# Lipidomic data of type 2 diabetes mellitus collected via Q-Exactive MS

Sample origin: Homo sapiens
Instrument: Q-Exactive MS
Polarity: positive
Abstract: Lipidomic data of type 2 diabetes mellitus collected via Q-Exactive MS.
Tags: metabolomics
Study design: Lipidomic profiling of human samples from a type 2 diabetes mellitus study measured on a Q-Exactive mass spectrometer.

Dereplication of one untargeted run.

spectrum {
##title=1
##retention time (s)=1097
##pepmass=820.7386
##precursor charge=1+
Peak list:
575.503;837,
549.488;278 [C35H65O4+],
547.472;932,
524.476;153,
523.472;999 [C33H63O4+],
521.457;227 [C33H61O4+],
211.206;117 [C14H27O+],
135.117;133 [C10H15+],
123.117;195 [C9H15+],
121.101;182 [C9H13+],
109.102;456 [C8H13+],
97.102;253 [C7H13+],
95.086;874 [C7H11+],
93.070;173 [C7H9+],
85.102;349 [C6H13+],
83.086;380 [C6H11+],
81.071;732 [C6H9+],
79.055;129 [C6H7+],
71.086;552 [C5H11+],
69.071;380 [C5H9+],
67.055;550 [C5H7+],
57.071;508 [C4H9+]
}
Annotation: triacylglycerol; TG 48:2; C51H94O6; [M+NH4]+.

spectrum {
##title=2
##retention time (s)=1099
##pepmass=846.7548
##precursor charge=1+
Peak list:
601.520;391 [C39H69O4+],
577.520;157 [C37H69O4+],
575.503;623,
573.488;948,
550.489;150,
549.488;972 [C35H65O4+],
547.472;497,
135.117;205 [C10H15+],
123.117;231 [C9H15+],
121.101;311 [C9H13+],
109.102;416 [C8H13+],
107.086;192 [C8H11+],
97.102;273 [C7H13+],
95.086;999 [C7H11+],
93.070;299 [C7H9+],
85.102;226 [C6H13+],
83.086;460 [C6H11+],
81.071;936 [C6H9+],
79.055;228 [C6H7+],
71.086;392 [C5H11+],
69.071;460 [C5H9+],
67.055;791 [C5H7+]
}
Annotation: [M+NH4]+ of TG 50:3, C53H96O6 (rule-based lipid annotation). Sum composition; the individual chains are not resolved.

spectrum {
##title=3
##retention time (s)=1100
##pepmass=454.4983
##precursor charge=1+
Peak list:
454.498;999 [C30H64NO+ (precursor)],
384.419;88,
368.425;10,
367.416;28,
366.409;188,
338.377;11,
300.326;182,
299.315;9,
285.335;10,
284.331;162,
282.316;62,
272.294;38,
258.279;32 [C16H36NO+],
254.285;26 [C17H36N+],
101.096;67 [C6H13O+],
85.102;38 [C6H13+],
83.086;241 [C6H11+],
71.086;111 [C5H11+],
59.050;35 [C3H7O+],
58.066;78 [C3H8N+],
57.071;62 [C4H9+],
55.055;108 [C4H7+]
}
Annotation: The ion is C30H64NO+.
